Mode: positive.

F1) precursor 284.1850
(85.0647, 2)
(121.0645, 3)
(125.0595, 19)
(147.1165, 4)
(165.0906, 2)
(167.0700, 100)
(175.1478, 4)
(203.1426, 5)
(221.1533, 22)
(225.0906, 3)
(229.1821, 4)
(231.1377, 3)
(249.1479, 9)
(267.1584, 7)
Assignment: Ion formula C15H26NO4+; adduct and structure open. (p = 1.00). Observed at 8.3 min.
Peak formulas, by exact mass: 267.1584 C15H23O4+ (NH3 lost); 249.1479 C15H21O3+ (H2O + NH3 lost); 221.1533 C14H21O2+ (CH5NO2 lost); 203.1426 C14H19O+ (CH7NO3 lost); 175.1478 C13H19+; 167.0700 C9H11O3+; 147.1165 C11H15+; 125.0595 C7H9O2+

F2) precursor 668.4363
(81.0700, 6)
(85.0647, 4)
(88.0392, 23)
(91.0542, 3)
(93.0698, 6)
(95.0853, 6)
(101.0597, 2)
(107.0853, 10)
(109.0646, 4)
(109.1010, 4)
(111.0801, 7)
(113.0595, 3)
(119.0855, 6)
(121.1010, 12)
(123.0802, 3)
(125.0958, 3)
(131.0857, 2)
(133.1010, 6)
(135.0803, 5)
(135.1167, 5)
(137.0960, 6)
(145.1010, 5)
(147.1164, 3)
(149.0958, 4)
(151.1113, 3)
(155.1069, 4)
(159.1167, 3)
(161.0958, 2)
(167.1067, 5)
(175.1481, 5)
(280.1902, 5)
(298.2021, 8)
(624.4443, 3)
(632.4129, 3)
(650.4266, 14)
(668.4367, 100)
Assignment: Ion formula C36H62NO10+; adduct and structure open. (p = 0.99). Observed at 8.3 min.
Peak formulas, by exact mass: 668.4367 precursor; 650.4266 C36H60NO9+ (H2O lost); 632.4129 C36H58NO8+ (2 H2O lost); 624.4443 C35H62NO8+ (CO2 lost); 280.1902 C16H26NO3+; 175.1481 C13H19+; 167.1067 C10H15O2+; 161.0958 C11H13O+; 155.1069 C9H15O2+; 151.1113 C10H15O+; 149.0958 C10H13O+; 147.1164 C11H15+; 137.0960 C9H13O+; 135.1167 C10H15+; 131.0857 C10H11+; 125.0958 C8H13O+; 119.0855 C9H11+; 113.0595 C6H9O2+; 111.0801 C7H11O+; 109.1010 C8H13+; 109.0646 C7H9O+; 107.0853 C8H11+; 101.0597 C5H9O2+; 95.0853 C7H11+; 93.0698 C7H9+; 91.0542 C7H7+; 88.0392 C3H6NO2+; 85.0647 C5H9O+; 81.0700 C6H9+

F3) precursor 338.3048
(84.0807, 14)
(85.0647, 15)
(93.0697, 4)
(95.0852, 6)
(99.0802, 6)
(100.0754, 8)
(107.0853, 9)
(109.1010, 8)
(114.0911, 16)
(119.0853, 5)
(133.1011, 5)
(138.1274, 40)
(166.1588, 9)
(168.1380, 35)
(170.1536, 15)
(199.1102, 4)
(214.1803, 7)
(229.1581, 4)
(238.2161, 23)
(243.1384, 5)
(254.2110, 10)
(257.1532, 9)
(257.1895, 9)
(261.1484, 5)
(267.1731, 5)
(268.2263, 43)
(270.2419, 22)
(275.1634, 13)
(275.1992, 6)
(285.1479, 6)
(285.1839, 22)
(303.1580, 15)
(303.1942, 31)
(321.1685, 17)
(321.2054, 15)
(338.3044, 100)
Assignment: Ion formula C21H40NO2+; adduct and structure open. (p = 0.98). Observed at 8.3 min.
Peak formulas, by exact mass: 338.3044 precursor; 270.2419 C16H32NO2+ (C5H8 lost); 268.2263 C16H30NO2+ (C5H10 lost); 254.2110 C15H28NO2+ (C6H12 lost); 238.2161 C15H28NO+; 214.1803 C12H24NO2+; 170.1536 C10H20NO+; 168.1380 C10H18NO+; 166.1588 C11H20N+; 138.1274 C9H16N+; 119.0853 C9H11+; 114.0911 C6H12NO+; 109.1010 C8H13+; 107.0853 C8H11+; 100.0754 C5H10NO+; 99.0802 C6H11O+; 95.0852 C7H11+; 93.0697 C7H9+; 85.0647 C5H9O+; 84.0807 C5H10N+

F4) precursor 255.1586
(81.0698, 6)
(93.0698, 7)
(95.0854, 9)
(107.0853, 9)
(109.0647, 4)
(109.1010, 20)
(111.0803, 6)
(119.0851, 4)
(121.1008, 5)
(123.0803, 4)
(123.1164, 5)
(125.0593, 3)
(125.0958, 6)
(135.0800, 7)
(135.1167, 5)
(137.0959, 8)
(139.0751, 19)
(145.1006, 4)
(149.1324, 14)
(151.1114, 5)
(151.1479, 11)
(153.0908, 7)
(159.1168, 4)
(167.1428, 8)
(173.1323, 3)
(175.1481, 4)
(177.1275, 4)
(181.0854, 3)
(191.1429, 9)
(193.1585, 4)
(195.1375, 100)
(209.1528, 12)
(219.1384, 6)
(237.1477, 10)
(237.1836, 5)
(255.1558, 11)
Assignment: Ion formula C14H23O4+; adduct and structure open. (p = 0.99). Observed at 8.4 min.
Peak formulas, by exact mass: 255.1558 precursor; 237.1477 C14H21O3+ (H2O lost); 219.1384 C14H19O2+ (2 H2O lost); 209.1528 C13H21O2+ (CH2O2 lost); 195.1375 C12H19O2+ (C2H4O2 lost); 193.1585 C13H21O+ (CH2O3 lost); 191.1429 C13H19O+ (CH2O2 + H2O lost); 167.1428 C11H19O+ (C3H4O3 lost); 153.0908 C9H13O2+; 151.1479 C11H19+; 151.1114 C10H15O+; 149.1324 C11H17+; 139.0751 C8H11O2+; 137.0959 C9H13O+; 135.1167 C10H15+; 125.0958 C8H13O+; 123.1164 C9H15+; 119.0851 C9H11+; 111.0803 C7H11O+; 109.1010 C8H13+; 107.0853 C8H11+; 95.0854 C7H11+; 93.0698 C7H9+; 81.0698 C6H9+

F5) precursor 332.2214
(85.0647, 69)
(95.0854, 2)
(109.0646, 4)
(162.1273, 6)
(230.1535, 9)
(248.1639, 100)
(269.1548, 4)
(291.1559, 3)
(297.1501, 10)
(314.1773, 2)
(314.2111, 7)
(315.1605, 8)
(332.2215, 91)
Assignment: Ion formula C20H30NO3+; adduct and structure open. (p = 1.00). Observed at 8.4 min.
Peak formulas, by exact mass: 332.2215 precursor; 314.2111 C20H28NO2+ (H2O lost); 248.1639 C15H22NO2+ (C5H8O lost); 230.1535 C15H20NO+; 162.1273 C11H16N+; 85.0647 C5H9O+

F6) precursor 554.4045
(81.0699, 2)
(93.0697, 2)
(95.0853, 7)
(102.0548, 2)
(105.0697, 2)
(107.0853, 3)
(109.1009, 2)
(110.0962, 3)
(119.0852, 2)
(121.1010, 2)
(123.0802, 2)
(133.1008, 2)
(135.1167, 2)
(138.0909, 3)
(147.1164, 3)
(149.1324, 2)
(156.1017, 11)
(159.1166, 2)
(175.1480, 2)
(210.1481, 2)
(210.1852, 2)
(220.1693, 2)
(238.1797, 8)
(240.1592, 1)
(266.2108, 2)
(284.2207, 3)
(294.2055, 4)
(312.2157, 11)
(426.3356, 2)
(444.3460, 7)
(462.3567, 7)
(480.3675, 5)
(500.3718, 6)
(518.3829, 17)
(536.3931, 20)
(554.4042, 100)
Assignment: Ion C31H56NO7+, likely [M+H]+ of C31H55NO7; structure open. (p = 0.89). Observed at 8.4 min.
Peak formulas, by exact mass: 554.4042 precursor; 536.3931 C31H54NO6+ (H2O lost); 518.3829 C31H52NO5+ (2 H2O lost); 500.3718 C31H50NO4+ (3 H2O lost); 480.3675 C28H50NO5+ (C3H6O2 lost); 462.3567 C28H48NO4+ (C3H8O3 lost); 444.3460 C28H46NO3+; 426.3356 C28H44NO2+; 312.2157 C17H30NO4+; 294.2055 C17H28NO3+; 284.2207 C16H30NO3+; 266.2108 C16H28NO2+; 240.1592 C13H22NO3+; 238.1797 C14H24NO2+; 220.1693 C14H22NO+; 210.1852 C13H24NO+; 210.1481 C12H20NO2+; 175.1480 C13H19+; 156.1017 C8H14NO2+; 149.1324 C11H17+; 147.1164 C11H15+; 138.0909 C8H12NO+; 135.1167 C10H15+; 119.0852 C9H11+; 110.0962 C7H12N+; 109.1009 C8H13+; 107.0853 C8H11+; 105.0697 C8H9+; 102.0548 C4H8NO2+; 95.0853 C7H11+; 93.0697 C7H9+; 81.0699 C6H9+

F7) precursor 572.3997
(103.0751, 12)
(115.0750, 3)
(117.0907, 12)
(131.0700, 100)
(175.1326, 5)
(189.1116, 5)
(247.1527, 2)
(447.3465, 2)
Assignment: Ion C27H58NO11+, likely [M+NH4]+ of C27H54O11; structure open. Class: Organooxygen compounds. (p = 0.99). Observed at 8.4 min.
Peak formulas, by exact mass: 189.1116 C9H17O4+; 175.1326 C9H19O3+; 131.0700 C6H11O3+; 117.0907 C6H13O2+; 103.0751 C5H11O2+
Candidates for C27H54O11 [M+NH4]+, with the chance of each: CC(O)COC(C)COC(C)COC(C)COC(C)COC(C)COC(C)COC(C)COC(C)C(=O)O (in silico), p=21%; CC(O)COC(C)COC(C)COC(C)C(=O)OC(C)COC(C)COC(C)COC(C)COC(C)CO, p=6%; CC(O)COC(C)COC(C)COC(C)COC(C)COC(C)COC(C)COC(C)COCCC(=O)O, p=4%; not listed, p=69%

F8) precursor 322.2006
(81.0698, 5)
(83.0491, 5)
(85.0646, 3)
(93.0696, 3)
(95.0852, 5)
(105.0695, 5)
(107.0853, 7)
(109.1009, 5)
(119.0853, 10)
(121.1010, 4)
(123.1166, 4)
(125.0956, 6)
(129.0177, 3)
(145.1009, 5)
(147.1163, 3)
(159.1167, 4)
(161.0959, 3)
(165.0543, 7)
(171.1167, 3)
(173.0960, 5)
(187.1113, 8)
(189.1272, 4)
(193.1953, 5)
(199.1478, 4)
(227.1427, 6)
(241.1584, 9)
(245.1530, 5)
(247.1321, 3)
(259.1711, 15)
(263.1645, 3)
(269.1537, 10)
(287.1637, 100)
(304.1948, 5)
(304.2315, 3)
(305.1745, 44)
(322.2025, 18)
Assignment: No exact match. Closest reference: Psilostachyin B, C=C1C(=O)OC2C1CCC(C)=C1CCC(=O)OC12C ([M+NH4]+ 280.1543), shifted by +42.0470 (+C3H6). 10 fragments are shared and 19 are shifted. Ion C18H28NO4+, neutral C18H24O4. Treat the relationship as a lead only. Observed at 8.4 min.
Peak formulas, by exact mass: 322.2025 precursor; 305.1745 C18H25O4+ (NH3 lost); 287.1637 C18H23O3+ (H2O + NH3 lost); 269.1537 C18H21O2+ (2 H2O + NH3 lost); 245.1530 C16H21O2+ (C2H7NO2 lost); 241.1584 C17H21O+ (CH7NO3 lost); 227.1427 C16H19O+ (C2H9NO3 lost); 199.1478 C15H19+; 189.1272 C13H17O+; 187.1113 C13H15O+; 171.1167 C13H15+; 161.0959 C11H13O+; 147.1163 C11H15+; 123.1166 C9H15+; 119.0853 C9H11+; 109.1009 C8H13+; 107.0853 C8H11+; 105.0695 C8H9+; 93.0696 C7H9+; 85.0646 C5H9O+; 81.0698 C6H9+

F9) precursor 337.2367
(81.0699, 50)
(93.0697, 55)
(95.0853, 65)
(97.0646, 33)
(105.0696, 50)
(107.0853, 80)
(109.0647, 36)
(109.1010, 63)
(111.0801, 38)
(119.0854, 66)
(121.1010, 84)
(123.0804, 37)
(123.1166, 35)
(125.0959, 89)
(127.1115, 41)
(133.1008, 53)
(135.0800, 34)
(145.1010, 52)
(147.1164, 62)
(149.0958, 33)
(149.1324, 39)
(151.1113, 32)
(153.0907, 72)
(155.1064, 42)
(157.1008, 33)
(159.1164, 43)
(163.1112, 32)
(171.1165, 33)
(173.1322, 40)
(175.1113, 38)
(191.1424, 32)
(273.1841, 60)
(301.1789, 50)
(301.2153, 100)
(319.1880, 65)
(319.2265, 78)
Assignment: Ion formula C20H33O4+; adduct and structure open. (p = 1.00). Observed at 8.5 min.
Peak formulas, by exact mass: 319.2265 C20H31O3+ (H2O lost); 301.2153 C20H29O2+ (2 H2O lost); 273.1841 C18H25O2+ (C2H8O2 lost); 191.1424 C13H19O+; 175.1113 C12H15O+; 173.1322 C13H17+; 171.1165 C13H15+; 163.1112 C11H15O+; 157.1008 C12H13+; 155.1064 C9H15O2+; 153.0907 C9H13O2+; 151.1113 C10H15O+; 149.1324 C11H17+; 149.0958 C10H13O+; 147.1164 C11H15+; 127.1115 C8H15O+; 125.0959 C8H13O+; 123.1166 C9H15+; 119.0854 C9H11+; 111.0801 C7H11O+; 109.1010 C8H13+; 109.0647 C7H9O+; 107.0853 C8H11+; 105.0696 C8H9+; 97.0646 C6H9O+; 95.0853 C7H11+; 93.0697 C7H9+; 81.0699 C6H9+

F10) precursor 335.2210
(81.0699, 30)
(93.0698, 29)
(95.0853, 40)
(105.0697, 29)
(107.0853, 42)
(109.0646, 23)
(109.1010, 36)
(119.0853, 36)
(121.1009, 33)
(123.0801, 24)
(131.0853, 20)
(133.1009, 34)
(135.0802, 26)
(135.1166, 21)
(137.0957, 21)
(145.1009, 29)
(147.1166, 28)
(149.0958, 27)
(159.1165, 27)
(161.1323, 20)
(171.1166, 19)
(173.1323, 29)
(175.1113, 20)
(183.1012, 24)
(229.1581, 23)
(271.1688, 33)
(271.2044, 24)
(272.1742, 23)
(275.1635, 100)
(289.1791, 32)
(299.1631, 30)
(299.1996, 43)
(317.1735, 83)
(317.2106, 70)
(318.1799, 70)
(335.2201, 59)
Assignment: Ion formula C20H31O4+; adduct and structure open. (p = 1.00). Observed at 8.5 min.
Peak formulas, by exact mass: 335.2201 precursor; 317.2106 C20H29O3+ (H2O lost); 299.1996 C20H27O2+ (2 H2O lost); 289.1791 C18H25O3+ (C2H6O lost); 275.1635 C17H23O3+ (C3H8O lost); 271.2044 C19H27O+ (CH2O2 + H2O lost); 271.1688 C18H23O2+ (C2H8O2 lost); 229.1581 C16H21O+; 183.1012 C10H15O3+; 175.1113 C12H15O+; 173.1323 C13H17+; 171.1166 C13H15+; 161.1323 C12H17+; 149.0958 C10H13O+; 147.1166 C11H15+; 137.0957 C9H13O+; 135.1166 C10H15+; 131.0853 C10H11+; 119.0853 C9H11+; 109.1010 C8H13+; 109.0646 C7H9O+; 107.0853 C8H11+; 105.0697 C8H9+; 95.0853 C7H11+; 93.0698 C7H9+; 81.0699 C6H9+

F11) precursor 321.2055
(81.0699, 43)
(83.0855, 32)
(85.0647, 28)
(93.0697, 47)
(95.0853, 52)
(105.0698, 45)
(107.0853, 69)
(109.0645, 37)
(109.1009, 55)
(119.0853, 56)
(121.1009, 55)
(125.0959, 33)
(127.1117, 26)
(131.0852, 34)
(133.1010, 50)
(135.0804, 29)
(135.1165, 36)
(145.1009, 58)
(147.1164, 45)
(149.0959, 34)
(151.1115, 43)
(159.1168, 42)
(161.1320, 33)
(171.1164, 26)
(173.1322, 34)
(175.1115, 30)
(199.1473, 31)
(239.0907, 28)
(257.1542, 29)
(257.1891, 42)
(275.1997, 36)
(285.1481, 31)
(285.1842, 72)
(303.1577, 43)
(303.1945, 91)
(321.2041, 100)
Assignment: Ion formula C19H29O4+; adduct and structure open. (p = 1.00). Observed at 8.5 min.
Peak formulas, by exact mass: 321.2041 precursor; 303.1945 C19H27O3+ (H2O lost); 285.1842 C19H25O2+ (2 H2O lost); 275.1997 C18H27O2+ (CH2O2 lost); 257.1891 C18H25O+ (CH2O2 + H2O lost); 199.1473 C15H19+; 175.1115 C12H15O+; 173.1322 C13H17+; 171.1164 C13H15+; 161.1320 C12H17+; 151.1115 C10H15O+; 149.0959 C10H13O+; 147.1164 C11H15+; 135.1165 C10H15+; 131.0852 C10H11+; 127.1117 C8H15O+; 125.0959 C8H13O+; 119.0853 C9H11+; 109.1009 C8H13+; 109.0645 C7H9O+; 107.0853 C8H11+; 105.0698 C8H9+; 95.0853 C7H11+; 93.0697 C7H9+; 85.0647 C5H9O+; 83.0855 C6H11+; 81.0699 C6H9+

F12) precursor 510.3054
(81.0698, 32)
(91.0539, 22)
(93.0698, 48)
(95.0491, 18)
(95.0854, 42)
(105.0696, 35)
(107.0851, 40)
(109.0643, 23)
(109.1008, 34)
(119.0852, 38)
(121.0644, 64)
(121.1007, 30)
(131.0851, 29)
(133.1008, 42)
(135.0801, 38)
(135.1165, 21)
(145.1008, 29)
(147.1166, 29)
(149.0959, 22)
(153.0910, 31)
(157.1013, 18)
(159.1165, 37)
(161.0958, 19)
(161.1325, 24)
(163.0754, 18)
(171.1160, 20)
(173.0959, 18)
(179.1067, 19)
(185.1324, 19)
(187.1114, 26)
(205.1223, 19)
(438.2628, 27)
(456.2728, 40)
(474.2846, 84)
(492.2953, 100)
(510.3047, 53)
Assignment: Ion formula C27H44NO8+; adduct and structure open. (p = 1.00). Observed at 8.6 min.
Peak formulas, by exact mass: 510.3047 precursor; 492.2953 C27H42NO7+ (H2O lost); 474.2846 C27H40NO6+ (2 H2O lost); 456.2728 C27H38NO5+ (3 H2O lost); 438.2628 C27H36NO4+ (H8O4 lost); 205.1223 C13H17O2+; 187.1114 C13H15O+; 185.1324 C14H17+; 179.1067 C11H15O2+; 173.0959 C12H13O+; 171.1160 C13H15+; 163.0754 C10H11O2+; 161.1325 C12H17+; 161.0958 C11H13O+; 157.1013 C12H13+; 153.0910 C9H13O2+; 149.0959 C10H13O+; 147.1166 C11H15+; 135.1165 C10H15+; 131.0851 C10H11+; 121.0644 C8H9O+; 119.0852 C9H11+; 109.1008 C8H13+; 109.0643 C7H9O+; 107.0851 C8H11+; 105.0696 C8H9+; 95.0854 C7H11+; 95.0491 C6H7O+; 93.0698 C7H9+; 91.0539 C7H7+; 81.0698 C6H9+

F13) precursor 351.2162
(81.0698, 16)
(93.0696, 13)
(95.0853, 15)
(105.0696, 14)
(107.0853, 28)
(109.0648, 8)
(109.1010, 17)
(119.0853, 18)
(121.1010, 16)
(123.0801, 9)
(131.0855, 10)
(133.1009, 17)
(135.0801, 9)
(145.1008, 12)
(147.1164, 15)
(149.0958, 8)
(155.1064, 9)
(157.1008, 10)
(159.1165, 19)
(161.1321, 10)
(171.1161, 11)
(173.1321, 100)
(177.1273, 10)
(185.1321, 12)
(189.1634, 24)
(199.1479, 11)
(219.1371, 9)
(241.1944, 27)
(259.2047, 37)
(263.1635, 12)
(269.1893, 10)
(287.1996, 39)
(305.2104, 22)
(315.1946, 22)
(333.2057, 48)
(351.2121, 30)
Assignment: Ion C20H31O5+, likely [M+H]+ of C20H30O5; structure open. (p = 0.79). Observed at 8.6 min.
Peak formulas, by exact mass: 351.2121 precursor; 333.2057 C20H29O4+ (H2O lost); 315.1946 C20H27O3+ (2 H2O lost); 305.2104 C19H29O3+ (CH2O2 lost); 287.1996 C19H27O2+ (CH2O2 + H2O lost); 269.1893 C19H25O+ (CH6O4 lost); 263.1635 C16H23O3+ (C4H8O2 lost); 259.2047 C18H27O+ (C2H4O4 lost); 241.1944 C18H25+; 219.1371 C14H19O2+; 199.1479 C15H19+; 189.1634 C14H21+; 185.1321 C14H17+; 177.1273 C12H17O+; 173.1321 C13H17+; 171.1161 C13H15+; 161.1321 C12H17+; 157.1008 C12H13+; 155.1064 C9H15O2+; 149.0958 C10H13O+; 147.1164 C11H15+; 131.0855 C10H11+; 119.0853 C9H11+; 109.1010 C8H13+; 109.0648 C7H9O+; 107.0853 C8H11+; 105.0696 C8H9+; 95.0853 C7H11+; 93.0696 C7H9+; 81.0698 C6H9+

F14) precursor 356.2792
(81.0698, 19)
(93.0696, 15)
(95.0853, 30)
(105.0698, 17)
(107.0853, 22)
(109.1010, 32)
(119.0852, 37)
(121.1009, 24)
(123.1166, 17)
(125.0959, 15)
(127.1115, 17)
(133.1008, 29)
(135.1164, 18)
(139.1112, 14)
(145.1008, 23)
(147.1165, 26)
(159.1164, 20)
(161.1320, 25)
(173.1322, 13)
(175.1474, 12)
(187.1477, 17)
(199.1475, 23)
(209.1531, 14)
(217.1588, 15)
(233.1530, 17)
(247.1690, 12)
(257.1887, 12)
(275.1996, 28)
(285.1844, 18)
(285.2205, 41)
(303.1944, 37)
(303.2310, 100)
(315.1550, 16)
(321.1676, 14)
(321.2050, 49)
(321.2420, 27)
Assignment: Ion C20H38NO4+, likely [M+NH4]+ of C20H34O4; structure open. (p = 0.98). Observed at 8.6 min.
Peak formulas, by exact mass: 321.2420 C20H33O3+ (H2O + NH3 lost); 303.2310 C20H31O2+ (2 H2O + NH3 lost); 285.2205 C20H29O+ (H9NO3 lost); 275.1996 C18H27O2+ (C2H11NO2 lost); 257.1887 C18H25O+ (C2H13NO3 lost); 209.1531 C13H21O2+; 187.1477 C14H19+; 175.1474 C13H19+; 173.1322 C13H17+; 161.1320 C12H17+; 147.1165 C11H15+; 139.1112 C9H15O+; 135.1164 C10H15+; 127.1115 C8H15O+; 125.0959 C8H13O+; 123.1166 C9H15+; 119.0852 C9H11+; 109.1010 C8H13+; 107.0853 C8H11+; 105.0698 C8H9+; 95.0853 C7H11+; 93.0696 C7H9+; 81.0698 C6H9+

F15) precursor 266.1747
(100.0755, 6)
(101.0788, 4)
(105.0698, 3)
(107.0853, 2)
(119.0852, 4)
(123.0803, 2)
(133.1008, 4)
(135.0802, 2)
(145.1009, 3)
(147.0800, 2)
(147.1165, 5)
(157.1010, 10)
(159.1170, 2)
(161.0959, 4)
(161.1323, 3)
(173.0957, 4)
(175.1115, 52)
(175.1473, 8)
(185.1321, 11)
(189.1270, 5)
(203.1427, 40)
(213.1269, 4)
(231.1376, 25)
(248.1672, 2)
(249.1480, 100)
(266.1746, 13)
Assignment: Ion formula C15H24NO3+; adduct and structure open. (p = 1.00). Observed at 8.7 min.
Peak formulas, by exact mass: 266.1746 precursor; 249.1480 C15H21O3+ (NH3 lost); 231.1376 C15H19O2+ (H2O + NH3 lost); 203.1427 C14H19O+ (CH5NO2 lost); 189.1270 C13H17O+ (C2H7NO2 lost); 185.1321 C14H17+ (CH7NO3 lost); 175.1473 C13H19+ (C2H5NO3 lost); 175.1115 C12H15O+ (C3H9NO2 lost); 173.0957 C12H13O+ (C3H11NO2 lost); 161.0959 C11H13O+; 157.1010 C12H13+; 147.1165 C11H15+

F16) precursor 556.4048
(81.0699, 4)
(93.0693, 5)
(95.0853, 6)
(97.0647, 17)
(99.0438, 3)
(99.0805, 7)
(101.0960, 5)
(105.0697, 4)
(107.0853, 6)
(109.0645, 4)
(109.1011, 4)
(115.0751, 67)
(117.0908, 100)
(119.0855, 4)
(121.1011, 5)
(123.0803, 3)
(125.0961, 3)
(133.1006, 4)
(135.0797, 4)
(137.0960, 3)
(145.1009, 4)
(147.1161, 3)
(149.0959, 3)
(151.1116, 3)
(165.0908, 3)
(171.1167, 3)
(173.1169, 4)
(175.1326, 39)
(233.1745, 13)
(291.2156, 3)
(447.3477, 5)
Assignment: Ion C27H58NO10+, likely [M+NH4]+ of C27H54O10; structure open. (p = 0.93). Observed at 8.7 min.
Peak formulas, by exact mass: 233.1745 C12H25O4+; 175.1326 C9H19O3+; 117.0908 C6H13O2+; 115.0751 C6H11O2+; 109.1011 C8H13+; 107.0853 C8H11+; 101.0960 C6H13O+; 99.0805 C6H11O+; 97.0647 C6H9O+; 95.0853 C7H11+; 93.0693 C7H9+; 81.0699 C6H9+

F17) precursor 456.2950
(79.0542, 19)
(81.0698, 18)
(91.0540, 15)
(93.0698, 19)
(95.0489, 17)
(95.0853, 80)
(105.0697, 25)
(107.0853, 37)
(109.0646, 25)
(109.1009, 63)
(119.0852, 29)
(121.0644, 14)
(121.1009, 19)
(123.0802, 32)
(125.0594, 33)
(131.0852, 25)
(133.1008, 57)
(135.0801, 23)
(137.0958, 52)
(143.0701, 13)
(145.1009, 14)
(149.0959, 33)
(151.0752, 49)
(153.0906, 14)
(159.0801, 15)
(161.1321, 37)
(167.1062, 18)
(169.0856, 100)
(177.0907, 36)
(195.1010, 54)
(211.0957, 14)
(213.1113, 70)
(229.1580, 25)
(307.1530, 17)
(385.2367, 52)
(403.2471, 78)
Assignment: Ion C24H42NO7+, likely [M+NH4]+ of C24H38O7; structure open. (p = 0.98). Observed at 8.7 min.
Peak formulas, by exact mass: 403.2471 C24H35O5+ (2 H2O + NH3 lost); 385.2367 C24H33O4+ (H9NO3 lost); 229.1580 C16H21O+; 213.1113 C11H17O4+; 211.0957 C11H15O4+; 195.1010 C11H15O3+; 177.0907 C11H13O2+; 169.0856 C9H13O3+; 167.1062 C10H15O2+; 161.1321 C12H17+; 159.0801 C11H11O+; 153.0906 C9H13O2+; 151.0752 C9H11O2+; 149.0959 C10H13O+; 143.0701 C7H11O3+; 137.0958 C9H13O+; 131.0852 C10H11+; 125.0594 C7H9O2+; 121.0644 C8H9O+; 119.0852 C9H11+; 109.1009 C8H13+; 109.0646 C7H9O+; 107.0853 C8H11+; 105.0697 C8H9+; 95.0853 C7H11+; 95.0489 C6H7O+; 93.0698 C7H9+; 91.0540 C7H7+; 81.0698 C6H9+; 79.0542 C6H7+

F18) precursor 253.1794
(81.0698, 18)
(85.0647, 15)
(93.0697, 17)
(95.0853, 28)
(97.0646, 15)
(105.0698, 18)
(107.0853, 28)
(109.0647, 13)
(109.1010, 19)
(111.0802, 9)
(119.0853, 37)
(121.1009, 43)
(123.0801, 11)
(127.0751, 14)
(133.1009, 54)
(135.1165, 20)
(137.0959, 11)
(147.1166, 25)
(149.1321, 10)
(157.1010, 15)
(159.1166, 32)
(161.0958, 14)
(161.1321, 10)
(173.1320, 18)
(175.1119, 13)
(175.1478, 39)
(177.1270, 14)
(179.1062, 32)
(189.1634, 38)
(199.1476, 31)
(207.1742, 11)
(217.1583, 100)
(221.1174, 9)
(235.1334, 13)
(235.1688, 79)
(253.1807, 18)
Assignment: Ion formula C15H25O3+; adduct and structure open. (p = 1.00). Observed at 8.7 min.
Peak formulas, by exact mass: 253.1807 precursor; 235.1688 C15H23O2+ (H2O lost); 217.1583 C15H21O+ (2 H2O lost); 207.1742 C14H23O+ (CH2O2 lost); 199.1476 C15H19+ (3 H2O lost); 189.1634 C14H21+ (CH2O2 + H2O lost); 179.1062 C11H15O2+ (C4H10O lost); 177.1270 C12H17O+ (C3H8O2 lost); 175.1478 C13H19+ (C2H6O3 lost); 175.1119 C12H15O+ (C3H10O2 lost); 173.1320 C13H17+ (C2H8O3 lost); 161.1321 C12H17+ (C3H8O3 lost); 157.1010 C12H13+ (C3H12O3 lost); 149.1321 C11H17+; 147.1166 C11H15+; 137.0959 C9H13O+; 135.1165 C10H15+; 127.0751 C7H11O2+; 119.0853 C9H11+; 111.0802 C7H11O+; 109.1010 C8H13+; 109.0647 C7H9O+; 107.0853 C8H11+; 105.0698 C8H9+; 97.0646 C6H9O+; 95.0853 C7H11+; 93.0697 C7H9+; 85.0647 C5H9O+; 81.0698 C6H9+
